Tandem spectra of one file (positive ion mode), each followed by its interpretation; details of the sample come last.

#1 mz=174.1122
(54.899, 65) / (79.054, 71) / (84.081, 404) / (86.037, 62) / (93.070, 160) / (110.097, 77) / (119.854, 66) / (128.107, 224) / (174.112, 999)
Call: Likely formula C8H15NO3 ([M+H]+, ion C8H16NO3+). Observed at 6.6 min. Energy setting: 50.
Peaks:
- m/z 79.054 C6H7+ (C2H9NO3 lost)
- m/z 84.081 C5H10N+ (C3H6O3 lost)
- m/z 93.070 C7H9+ (CH7NO3 lost)
- m/z 110.097 C7H12N+ (CH2O2 + H2O lost)
- m/z 128.107 C7H14NO+ (CH2O2 lost)
- m/z 174.112 C8H16NO3+ (precursor)
Chance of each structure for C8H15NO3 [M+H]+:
- 0.07 2-amino-8-oxooctanoic acid, NC(CCCCCC=O)C(=O)O
- 0.05 O=C(O)C(O)CC1CCCCN1 (in silico)
- 0.88 something else

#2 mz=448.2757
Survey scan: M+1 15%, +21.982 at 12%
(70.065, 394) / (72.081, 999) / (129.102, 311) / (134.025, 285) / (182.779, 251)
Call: The ion is C19H38N5O7+. This ion alone may not settle the call. Observed at 6.6 min. Energy setting: 50.
Peaks:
- m/z 70.065 C4H8N+
- m/z 72.081 C4H10N+
- m/z 129.102 C6H13N2O+

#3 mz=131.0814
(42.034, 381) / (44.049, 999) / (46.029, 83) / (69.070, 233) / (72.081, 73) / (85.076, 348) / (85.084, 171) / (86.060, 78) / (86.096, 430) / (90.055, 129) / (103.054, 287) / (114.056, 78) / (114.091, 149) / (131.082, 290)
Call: Likely formula C5H10N2O2 ([M+H]+, ion C5H11N2O2+). Likely class: Carboxylic acids and derivatives. Observed at 6.8 min. Energy setting: 50.
Peaks:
- m/z 42.034 C2H4N+ (C3H7NO2 lost)
- m/z 44.049 C2H6N+ (C3H5NO2 lost)
- m/z 46.029 CH4NO+ (C4H7NO lost)
- m/z 72.081 C4H10N+ (CHNO2 lost)
- m/z 85.076 C4H9N2+ (CH2O2 lost)
- m/z 86.060 C4H8NO+ (CH3NO lost)
- m/z 90.055 C3H8NO2+ (C2H3N lost)
- m/z 114.056 C5H8NO2+ (NH3 lost)
- m/z 131.082 C5H11N2O2+ (precursor)

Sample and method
Species: Escherichia coli
Mass spectrometer: Thermo Orbitrap Exploris 240
Treatment: untreated growth control
Material: culture supernatant
Strain: clinical isolate
Time: 4 h
Data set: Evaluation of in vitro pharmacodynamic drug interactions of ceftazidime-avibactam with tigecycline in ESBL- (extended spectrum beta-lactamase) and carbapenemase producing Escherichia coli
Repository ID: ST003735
